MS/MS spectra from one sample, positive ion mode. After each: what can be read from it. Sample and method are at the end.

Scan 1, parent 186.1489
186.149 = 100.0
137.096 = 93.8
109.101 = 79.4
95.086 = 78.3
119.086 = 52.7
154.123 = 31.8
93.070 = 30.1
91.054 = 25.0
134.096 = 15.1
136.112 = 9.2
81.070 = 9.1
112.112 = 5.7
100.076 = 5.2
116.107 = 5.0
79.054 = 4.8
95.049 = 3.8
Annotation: The ion is C10H20NO2+. It comes off at 5.9 min.
Peak assignments: 79.054 C6H7+; 81.070 C6H9+; 91.054 C7H7+ (loss of C3H13NO2); 93.070 C7H9+ (loss of C3H11NO2); 95.049 C6H7O+ (loss of C4H13NO); 95.086 C7H11+ (loss of C3H9NO2); 100.076 C5H10NO+ (loss of C5H10O); 109.101 C8H13+ (loss of C2H7NO2); 112.112 C7H14N+ (loss of C3H6O2); 116.107 C6H14NO+ (loss of C4H6O); 119.086 C9H11+ (loss of CH9NO2); 134.096 C9H12N+ (loss of CH8O2); 136.112 C9H14N+ (loss of CH6O2); 137.096 C9H13O+ (loss of CH7NO); 154.123 C9H16NO+ (loss of CH4O); 186.149 precursor

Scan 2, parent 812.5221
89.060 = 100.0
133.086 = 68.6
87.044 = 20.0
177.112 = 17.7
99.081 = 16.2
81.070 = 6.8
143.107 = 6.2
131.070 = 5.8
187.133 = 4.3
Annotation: Likely formula C36H74O18 ([M+NH4]+, ion C36H78NO18+). It comes off at 6.0 min.
Candidates for C36H74O18 [M+NH4]+, with the chance of each: CCC(COCCOCCOCCOCCOCCO)(COCCOCCOCCOCCOCCO)COCCOCCOCCOCCOCCO: 0.30; CCC(COCCOCCOCCOCCO)(COCCOCCOCCOCCO)COCCOCCOCCOCCOCCOCCOCCO (in silico): 0.05; CCC(CO)(COCCOCCOCCOCCOCCOCCOCCO)COCCOCCOCCOCCOCCOCCOCCOCCO (in silico): 0.04; none of these: 0.61
Peak assignments: 81.070 C6H9+; 87.044 C4H7O2+; 89.060 C4H9O2+; 99.081 C6H11O+; 131.070 C6H11O3+; 133.086 C6H13O3+; 143.107 C8H15O2+; 177.112 C8H17O4+; 187.133 C10H19O3+

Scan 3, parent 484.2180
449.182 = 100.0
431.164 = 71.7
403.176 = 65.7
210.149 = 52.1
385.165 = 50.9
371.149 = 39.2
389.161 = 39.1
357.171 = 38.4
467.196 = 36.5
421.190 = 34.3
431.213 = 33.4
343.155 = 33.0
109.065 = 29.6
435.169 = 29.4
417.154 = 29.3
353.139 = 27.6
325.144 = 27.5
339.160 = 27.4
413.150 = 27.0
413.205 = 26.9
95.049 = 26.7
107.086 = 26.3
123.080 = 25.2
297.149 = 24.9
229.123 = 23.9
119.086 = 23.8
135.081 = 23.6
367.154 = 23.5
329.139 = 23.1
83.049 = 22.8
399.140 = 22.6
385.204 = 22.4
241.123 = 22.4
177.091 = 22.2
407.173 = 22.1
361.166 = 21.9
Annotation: The ion is C23H34NO10+. It comes off at 6.0 min.
Peak assignments: 83.049 C5H7O+; 95.049 C6H7O+; 107.086 C8H11+; 109.065 C7H9O+; 119.086 C9H11+; 123.080 C8H11O+; 135.081 C9H11O+; 177.091 C11H13O2+; 210.149 C12H20NO2+; 229.123 C15H17O2+; 241.123 C16H17O2+; 325.144 C20H21O4+; 339.160 C21H23O4+; 343.155 C20H23O5+; 353.139 C21H21O5+; 357.171 C21H25O5+; 361.166 C20H25O6+; 367.154 C22H23O5+; 371.149 C21H23O6+; 385.165 C22H25O6+ (loss of CH9NO4); 389.161 C21H25O7+ (loss of C2H9NO3); 403.176 C22H27O7+ (loss of CH7NO3); 413.205 C20H31NO8+•; 417.154 C22H25O8+ (loss of CH9NO2); 449.182 C23H29O9+ (loss of H2O + NH3)

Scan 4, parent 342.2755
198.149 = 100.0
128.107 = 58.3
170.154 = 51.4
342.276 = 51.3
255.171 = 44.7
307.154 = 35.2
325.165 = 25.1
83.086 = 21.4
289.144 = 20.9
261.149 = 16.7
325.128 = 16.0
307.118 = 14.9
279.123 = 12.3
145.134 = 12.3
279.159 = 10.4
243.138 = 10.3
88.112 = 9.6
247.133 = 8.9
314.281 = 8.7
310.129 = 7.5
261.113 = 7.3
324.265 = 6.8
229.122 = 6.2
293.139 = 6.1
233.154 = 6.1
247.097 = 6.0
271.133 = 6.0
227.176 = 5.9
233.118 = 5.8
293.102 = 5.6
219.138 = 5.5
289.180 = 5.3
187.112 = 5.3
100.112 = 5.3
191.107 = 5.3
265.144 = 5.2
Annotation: Likely formula C18H35N3O3 ([M+H]+, ion C18H36N3O3+). It comes off at 6.0 min.
Peak assignments: 83.086 C6H11+; 88.112 C5H14N+; 100.112 C6H14N+; 128.107 C7H14NO+; 145.134 C7H17N2O+; 170.154 C10H20NO+; 187.112 C13H15O+; 198.149 C11H20NO2+; 227.176 C12H23N2O2+; 255.171 C13H23N2O3+ (loss of C5H13N); 314.281 C17H36N3O2+ (loss of CO); 324.265 C18H34N3O2+ (loss of H2O); 342.276 precursor

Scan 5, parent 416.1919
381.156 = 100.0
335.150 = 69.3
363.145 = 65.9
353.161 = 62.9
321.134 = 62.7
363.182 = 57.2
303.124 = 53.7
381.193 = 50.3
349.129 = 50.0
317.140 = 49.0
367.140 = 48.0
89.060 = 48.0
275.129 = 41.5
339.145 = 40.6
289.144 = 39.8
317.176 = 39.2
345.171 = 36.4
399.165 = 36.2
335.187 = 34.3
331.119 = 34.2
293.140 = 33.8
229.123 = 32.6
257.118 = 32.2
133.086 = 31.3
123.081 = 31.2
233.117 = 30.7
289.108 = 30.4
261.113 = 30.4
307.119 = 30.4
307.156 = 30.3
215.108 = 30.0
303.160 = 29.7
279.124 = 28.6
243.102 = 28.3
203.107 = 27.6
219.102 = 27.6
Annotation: Likely formula C19H26O9 ([M+NH4]+, ion C19H30NO9+). It comes off at 6.1 min.
Peak assignments: 89.060 C4H9O2+; 123.081 C8H11O+; 133.086 C6H13O3+; 203.107 C13H15O2+; 215.108 C14H15O2+; 219.102 C13H15O3+; 233.117 C14H17O3+; 257.118 C16H17O3+; 289.108 C16H17O5+; 289.144 C17H21O4+; 293.140 C16H21O5+; 307.119 C16H19O6+; 317.140 C18H21O5+ (loss of CH9NO4); 321.134 C17H21O6+ (loss of C2H9NO3); 331.119 C18H19O6+ (loss of CH11NO3); 335.150 C18H23O6+ (loss of CH7NO3); 339.145 C17H23O7+ (loss of C2H7NO2); 349.129 C18H21O7+ (loss of CH9NO2); 353.161 C18H25O7+ (loss of CH5NO2); 363.145 C19H23O7+ (loss of 2 H2O + NH3); 367.140 C18H23O8+ (loss of CH7NO); 381.156 C19H25O8+ (loss of H2O + NH3); 399.165 C19H27O9+ (loss of NH3)

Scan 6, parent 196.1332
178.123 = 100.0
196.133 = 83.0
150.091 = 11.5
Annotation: The ion is C11H18NO2+. It comes off at 6.1 min.
Peak assignments: 150.091 C9H12NO+ (loss of C2H6O); 178.123 C11H16NO+ (loss of H2O); 196.133 precursor

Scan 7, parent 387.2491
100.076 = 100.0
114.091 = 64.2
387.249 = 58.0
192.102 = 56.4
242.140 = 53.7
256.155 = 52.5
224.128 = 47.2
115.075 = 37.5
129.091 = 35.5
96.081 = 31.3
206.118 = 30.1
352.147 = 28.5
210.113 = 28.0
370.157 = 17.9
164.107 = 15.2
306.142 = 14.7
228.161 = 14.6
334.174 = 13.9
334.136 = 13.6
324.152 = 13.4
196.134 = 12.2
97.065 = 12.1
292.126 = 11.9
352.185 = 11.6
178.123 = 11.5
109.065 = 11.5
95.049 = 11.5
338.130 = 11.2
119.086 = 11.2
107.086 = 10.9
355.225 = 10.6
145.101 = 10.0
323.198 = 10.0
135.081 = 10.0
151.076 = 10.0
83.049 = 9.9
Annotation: Likely formula C19H34N2O6 ([M+H]+, ion C19H35N2O6+). It comes off at 6.1 min.
Peak assignments: 83.049 C5H7O+; 95.049 C6H7O+; 96.081 C6H10N+; 97.065 C6H9O+; 100.076 C5H10NO+; 107.086 C8H11+; 109.065 C7H9O+; 114.091 C6H12NO+; 115.075 C6H11O2+; 119.086 C9H11+; 129.091 C7H13O2+; 135.081 C9H11O+; 145.101 C11H13+; 151.076 C9H11O2+; 164.107 C10H14NO+; 178.123 C11H16NO+; 192.102 C11H14NO2+; 196.134 C11H18NO2+; 206.118 C12H16NO2+; 210.113 C11H16NO3+; 224.128 C12H18NO3+; 228.161 C12H22NO3+; 242.140 C12H20NO4+; 256.155 C13H22NO4+; 387.249 precursor

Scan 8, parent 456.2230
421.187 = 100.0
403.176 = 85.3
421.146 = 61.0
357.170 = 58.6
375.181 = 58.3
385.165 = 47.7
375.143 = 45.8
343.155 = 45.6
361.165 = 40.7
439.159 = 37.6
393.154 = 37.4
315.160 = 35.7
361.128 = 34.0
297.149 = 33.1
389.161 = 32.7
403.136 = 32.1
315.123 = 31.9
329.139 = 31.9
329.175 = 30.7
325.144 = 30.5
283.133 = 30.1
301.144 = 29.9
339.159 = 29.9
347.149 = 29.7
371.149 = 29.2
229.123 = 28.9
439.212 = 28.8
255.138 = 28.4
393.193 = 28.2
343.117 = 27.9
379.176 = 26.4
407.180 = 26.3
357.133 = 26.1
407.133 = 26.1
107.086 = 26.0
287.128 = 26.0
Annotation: Likely formula C22H30O9 ([M+NH4]+, ion C22H34NO9+). It comes off at 6.1 min.
Peak assignments: 107.086 C8H11+; 229.123 C15H17O2+; 297.149 C19H21O3+; 315.160 C19H23O4+; 325.144 C20H21O4+; 329.139 C19H21O5+; 329.175 C20H25O4+; 339.159 C21H23O4+; 343.117 C19H19O6+; 343.155 C20H23O5+; 347.149 C19H23O6+; 357.133 C20H21O6+ (loss of C2H13NO3); 357.170 C21H25O5+ (loss of CH9NO4); 361.128 C19H21O7+ (loss of C3H13NO2); 361.165 C20H25O6+ (loss of C2H9NO3); 371.149 C21H23O6+ (loss of CH11NO3); 375.143 C20H23O7+ (loss of C2H11NO2); 375.181 C21H27O6+ (loss of CH7NO3); 379.176 C20H27O7+ (loss of C2H7NO2); 385.165 C22H25O6+ (loss of H9NO3); 389.161 C21H25O7+ (loss of CH9NO2); 393.154 C20H25O8+ (loss of C2H9NO); 403.176 C22H27O7+ (loss of 2 H2O + NH3); 421.187 C22H29O8+ (loss of H2O + NH3)

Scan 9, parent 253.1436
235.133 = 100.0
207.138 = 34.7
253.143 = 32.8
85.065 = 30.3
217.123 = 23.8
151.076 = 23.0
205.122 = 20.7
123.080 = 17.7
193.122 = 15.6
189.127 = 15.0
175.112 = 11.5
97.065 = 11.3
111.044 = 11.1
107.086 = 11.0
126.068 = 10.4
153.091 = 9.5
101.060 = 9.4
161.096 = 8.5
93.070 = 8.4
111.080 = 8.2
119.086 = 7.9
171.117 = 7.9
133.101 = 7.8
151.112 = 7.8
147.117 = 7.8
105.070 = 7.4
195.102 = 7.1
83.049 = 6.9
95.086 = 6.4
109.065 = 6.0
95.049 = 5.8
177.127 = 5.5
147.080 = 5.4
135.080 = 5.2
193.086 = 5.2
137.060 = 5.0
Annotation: Likely formula C14H20O4 ([M+H]+, ion C14H21O4+). It comes off at 6.1 min.
Peak assignments: 83.049 C5H7O+; 85.065 C5H9O+; 93.070 C7H9+; 95.049 C6H7O+; 95.086 C7H11+; 97.065 C6H9O+; 101.060 C5H9O2+; 105.070 C8H9+; 107.086 C8H11+; 109.065 C7H9O+; 111.044 C6H7O2+; 111.080 C7H11O+; 119.086 C9H11+; 123.080 C8H11O+; 133.101 C10H13+; 135.080 C9H11O+; 137.060 C8H9O2+; 147.080 C10H11O+; 147.117 C11H15+; 151.076 C9H11O2+; 151.112 C10H15O+; 153.091 C9H13O2+; 161.096 C11H13O+ (loss of C3H8O3); 171.117 C13H15+ (loss of CH6O4); 175.112 C12H15O+ (loss of C2H6O3); 177.127 C12H17O+ (loss of C2H4O3); 189.127 C13H17O+ (loss of CH2O2 + H2O); 193.086 C11H13O3+ (loss of C3H8O); 193.122 C12H17O2+ (loss of C2H4O2); 195.102 C11H15O3+ (loss of C3H6O); 205.122 C13H17O2+ (loss of CH4O2); 207.138 C13H19O2+ (loss of CH2O2); 217.123 C14H17O2+ (loss of 2 H2O); 235.133 C14H19O3+ (loss of H2O); 253.143 precursor

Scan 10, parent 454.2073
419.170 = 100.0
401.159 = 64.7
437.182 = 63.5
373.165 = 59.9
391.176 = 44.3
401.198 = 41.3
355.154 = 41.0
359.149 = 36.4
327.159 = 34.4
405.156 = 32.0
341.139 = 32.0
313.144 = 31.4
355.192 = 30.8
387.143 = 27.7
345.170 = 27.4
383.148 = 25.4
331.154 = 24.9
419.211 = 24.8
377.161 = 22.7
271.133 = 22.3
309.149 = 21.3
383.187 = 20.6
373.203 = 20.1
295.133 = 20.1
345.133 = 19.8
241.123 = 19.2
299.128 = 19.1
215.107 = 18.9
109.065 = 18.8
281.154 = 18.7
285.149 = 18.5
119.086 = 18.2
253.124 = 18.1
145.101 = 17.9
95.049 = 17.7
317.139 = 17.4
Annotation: Likely formula C22H28O9 ([M+NH4]+, ion C22H32NO9+). Likely class: Prenol lipids. It comes off at 6.1 min.
Peak assignments: 95.049 C6H7O+; 109.065 C7H9O+; 119.086 C9H11+; 145.101 C11H13+; 215.107 C14H15O2+; 241.123 C16H17O2+; 271.133 C17H19O3+; 281.154 C19H21O2+; 285.149 C18H21O3+; 295.133 C19H19O3+; 309.149 C20H21O3+; 313.144 C19H21O4+; 317.139 C18H21O5+; 327.159 C20H23O4+; 331.154 C19H23O5+; 341.139 C20H21O5+; 345.133 C19H21O6+; 345.170 C20H25O5+; 355.154 C21H23O5+ (loss of CH9NO4); 359.149 C20H23O6+ (loss of C2H9NO3); 373.165 C21H25O6+ (loss of CH7NO3); 377.161 C20H25O7+ (loss of C2H7NO2); 383.148 C22H23O6+ (loss of H9NO3); 387.143 C21H23O7+ (loss of CH9NO2); 391.176 C21H27O7+ (loss of CH5NO2); 401.159 C22H25O7+ (loss of 2 H2O + NH3); 405.156 C21H25O8+ (loss of CH7NO); 419.170 C22H27O8+ (loss of H2O + NH3); 437.182 C22H29O9+ (loss of NH3)

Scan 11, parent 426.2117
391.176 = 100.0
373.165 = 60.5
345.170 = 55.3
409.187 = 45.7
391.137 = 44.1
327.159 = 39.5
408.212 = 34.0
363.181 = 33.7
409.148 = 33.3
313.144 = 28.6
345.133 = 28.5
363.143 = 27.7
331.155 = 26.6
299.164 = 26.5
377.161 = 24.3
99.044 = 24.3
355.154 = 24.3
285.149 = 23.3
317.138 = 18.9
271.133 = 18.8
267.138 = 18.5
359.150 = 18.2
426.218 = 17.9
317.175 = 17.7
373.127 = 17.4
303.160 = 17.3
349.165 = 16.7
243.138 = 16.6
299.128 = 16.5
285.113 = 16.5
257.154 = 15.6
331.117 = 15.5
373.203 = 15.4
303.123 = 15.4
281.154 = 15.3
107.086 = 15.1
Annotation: Likely formula C21H28O8 ([M+NH4]+, ion C21H32NO8+). It comes off at 6.1 min.
Peak assignments: 99.044 C5H7O2+; 107.086 C8H11+; 243.138 C16H19O2+; 257.154 C17H21O2+; 267.138 C18H19O2+; 281.154 C19H21O2+; 285.149 C18H21O3+; 299.128 C18H19O4+; 299.164 C19H23O3+; 303.160 C18H23O4+; 313.144 C19H21O4+; 317.138 C18H21O5+; 317.175 C19H25O4+; 327.159 C20H23O4+ (loss of CH9NO4); 331.117 C18H19O6+ (loss of C3H13NO2); 331.155 C19H23O5+ (loss of C2H9NO3); 345.133 C19H21O6+ (loss of C2H11NO2); 345.170 C20H25O5+ (loss of CH7NO3); 349.165 C19H25O6+ (loss of C2H7NO2); 355.154 C21H23O5+ (loss of H9NO3); 359.150 C20H23O6+ (loss of CH9NO2); 363.143 C19H23O7+ (loss of C2H9NO); 363.181 C20H27O6+ (loss of CH5NO2); 373.165 C21H25O6+ (loss of 2 H2O + NH3); 377.161 C20H25O7+ (loss of CH7NO); 391.176 C21H27O7+ (loss of H2O + NH3); 409.187 C21H29O8+ (loss of NH3)

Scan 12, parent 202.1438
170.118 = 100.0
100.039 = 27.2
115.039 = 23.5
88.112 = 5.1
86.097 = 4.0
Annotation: Likely formula C10H19NO3 ([M+H]+, ion C10H20NO3+). It comes off at 6.1 min.
Candidates for C10H19NO3 [M+H]+, with the chance of each: methyl 4-(3-methylbutylamino)-4-oxobutanoate, COC(=O)CCC(=O)NCCC(C)C: 0.14; methyl 4-oxo-4-(pentylamino)butanoate, CCCCCNC(=O)CCC(=O)OC: 0.12; none of these: 0.74
Peak assignments: 86.097 C5H12N+; 88.112 C5H14N+; 100.039 C4H6NO2+; 115.039 C5H7O3+ (loss of C5H13N); 170.118 C9H16NO2+ (loss of CH4O)

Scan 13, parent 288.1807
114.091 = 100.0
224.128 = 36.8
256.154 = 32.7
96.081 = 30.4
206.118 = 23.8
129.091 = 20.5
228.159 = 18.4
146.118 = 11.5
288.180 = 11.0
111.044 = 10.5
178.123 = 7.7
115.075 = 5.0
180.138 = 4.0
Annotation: Likely formula C14H25NO5 ([M+H]+, ion C14H26NO5+). Likely class: Fatty Acyls. It comes off at 6.2 min.
Candidates for C14H25NO5 [M+H]+, with the chance of each: COC(=O)CCCCCNC(=O)CCCCCC(=O)O (in silico): 0.10; COC(=O)CCCCCNC(=O)CCCCC(=O)OC (in silico): 0.05; none of these: 0.85
Peak assignments: 96.081 C6H10N+; 111.044 C6H7O2+; 114.091 C6H12NO+; 115.075 C6H11O2+; 129.091 C7H13O2+; 146.118 C7H16NO2+; 178.123 C11H16NO+; 180.138 C11H18NO+; 206.118 C12H16NO2+ (loss of C2H10O3); 224.128 C12H18NO3+ (loss of C2H8O2); 228.159 C12H22NO3+ (loss of C2H4O2); 256.154 C13H22NO4+ (loss of CH4O); 288.180 precursor

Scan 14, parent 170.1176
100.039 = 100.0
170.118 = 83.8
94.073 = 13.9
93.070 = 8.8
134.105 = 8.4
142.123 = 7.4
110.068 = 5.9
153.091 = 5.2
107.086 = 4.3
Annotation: The ion is C9H16NO2+. Possibly formed in the source. It comes off at 6.2 min.
Peak assignments: 93.070 C7H9+ (loss of C2H7NO2); 100.039 C4H6NO2+ (loss of C5H10); 107.086 C8H11+ (loss of CH5NO2); 142.123 C8H16NO+ (loss of CO); 153.091 C9H13O2+ (loss of NH3); 170.118 precursor

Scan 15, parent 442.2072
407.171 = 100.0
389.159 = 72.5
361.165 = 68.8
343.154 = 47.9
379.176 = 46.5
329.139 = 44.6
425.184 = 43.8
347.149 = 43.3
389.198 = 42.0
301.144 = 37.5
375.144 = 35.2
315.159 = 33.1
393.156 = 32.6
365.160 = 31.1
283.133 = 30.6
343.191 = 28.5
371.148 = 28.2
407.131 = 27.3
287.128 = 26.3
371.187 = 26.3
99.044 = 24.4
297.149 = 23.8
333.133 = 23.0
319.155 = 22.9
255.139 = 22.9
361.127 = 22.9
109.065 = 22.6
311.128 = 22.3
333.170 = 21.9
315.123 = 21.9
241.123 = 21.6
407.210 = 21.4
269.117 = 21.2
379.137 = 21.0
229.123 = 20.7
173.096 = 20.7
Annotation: Likely formula C21H28O9 ([M+NH4]+, ion C21H32NO9+). It comes off at 6.2 min.
Peak assignments: 99.044 C5H7O2+; 109.065 C7H9O+; 173.096 C12H13O+; 229.123 C15H17O2+; 241.123 C16H17O2+; 283.133 C18H19O3+; 297.149 C19H21O3+; 301.144 C18H21O4+; 311.128 C19H19O4+; 315.123 C18H19O5+; 315.159 C19H23O4+; 319.155 C18H23O5+; 329.139 C19H21O5+; 333.133 C18H21O6+; 333.170 C19H25O5+; 343.154 C20H23O5+ (loss of CH9NO4); 347.149 C19H23O6+ (loss of C2H9NO3); 361.127 C19H21O7+ (loss of C2H11NO2); 361.165 C20H25O6+ (loss of CH7NO3); 365.160 C19H25O7+ (loss of C2H7NO2); 371.148 C21H23O6+ (loss of H9NO3); 375.144 C20H23O7+ (loss of CH9NO2); 379.176 C20H27O7+ (loss of CH5NO2); 389.159 C21H25O7+ (loss of 2 H2O + NH3); 393.156 C20H25O8+ (loss of CH7NO); 407.171 C21H27O8+ (loss of H2O + NH3)

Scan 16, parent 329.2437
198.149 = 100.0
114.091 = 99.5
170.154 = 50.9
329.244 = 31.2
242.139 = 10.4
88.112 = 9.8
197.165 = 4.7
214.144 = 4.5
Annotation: Likely formula C17H32N2O4 ([M+H]+, ion C17H33N2O4+). Likely class: Fatty Acyls. It comes off at 6.2 min.
Candidates for C17H32N2O4 [M+H]+, with the chance of each: CCCCCNC(=O)CCCCC(=O)NCCCCCC(=O)O (in silico): 0.21; none of these: 0.79
Peak assignments: 88.112 C5H14N+; 114.091 C6H12NO+; 170.154 C10H20NO+; 197.165 C11H21N2O+; 198.149 C11H20NO2+; 214.144 C11H20NO3+; 242.139 C12H20NO4+ (loss of C5H13N); 329.244 precursor

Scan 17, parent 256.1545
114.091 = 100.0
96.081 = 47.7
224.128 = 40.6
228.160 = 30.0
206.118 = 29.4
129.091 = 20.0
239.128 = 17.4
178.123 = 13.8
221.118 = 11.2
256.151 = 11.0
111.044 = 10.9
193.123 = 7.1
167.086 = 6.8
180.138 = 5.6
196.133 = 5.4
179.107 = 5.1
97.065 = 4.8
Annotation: The ion is C13H22NO4+. It comes off at 6.2 min.
Peak assignments: 96.081 C6H10N+; 97.065 C6H9O+; 111.044 C6H7O2+; 114.091 C6H12NO+; 129.091 C7H13O2+; 167.086 C13H11+ (loss of H11NO4); 178.123 C11H16NO+ (loss of C2H6O3); 179.107 C11H15O2+ (loss of C2H7NO2); 180.138 C11H18NO+ (loss of C2H4O3); 193.123 C12H17O2+ (loss of CH5NO2); 196.133 C11H18NO2+ (loss of C2H4O2); 206.118 C12H16NO2+ (loss of CH6O2); 221.118 C13H17O3+ (loss of H2O + NH3); 224.128 C12H18NO3+ (loss of CH4O); 228.160 C12H22NO3+ (loss of CO); 239.128 C13H19O4+ (loss of NH3)

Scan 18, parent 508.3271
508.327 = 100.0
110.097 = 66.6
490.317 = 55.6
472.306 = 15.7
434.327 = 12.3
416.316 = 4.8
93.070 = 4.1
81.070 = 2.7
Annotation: The ion is C28H46NO7+. It comes off at 6.2 min.
Peak assignments: 81.070 C6H9+; 93.070 C7H9+; 110.097 C7H12N+; 416.316 C26H42NO3+ (loss of C2H4O4); 434.327 C26H44NO4+ (loss of C2H2O3); 472.306 C28H42NO5+ (loss of 2 H2O); 490.317 C28H44NO6+ (loss of H2O); 508.327 precursor

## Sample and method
Source given for the study: environmental samples
Mass spectrometer: Q Exactive
Study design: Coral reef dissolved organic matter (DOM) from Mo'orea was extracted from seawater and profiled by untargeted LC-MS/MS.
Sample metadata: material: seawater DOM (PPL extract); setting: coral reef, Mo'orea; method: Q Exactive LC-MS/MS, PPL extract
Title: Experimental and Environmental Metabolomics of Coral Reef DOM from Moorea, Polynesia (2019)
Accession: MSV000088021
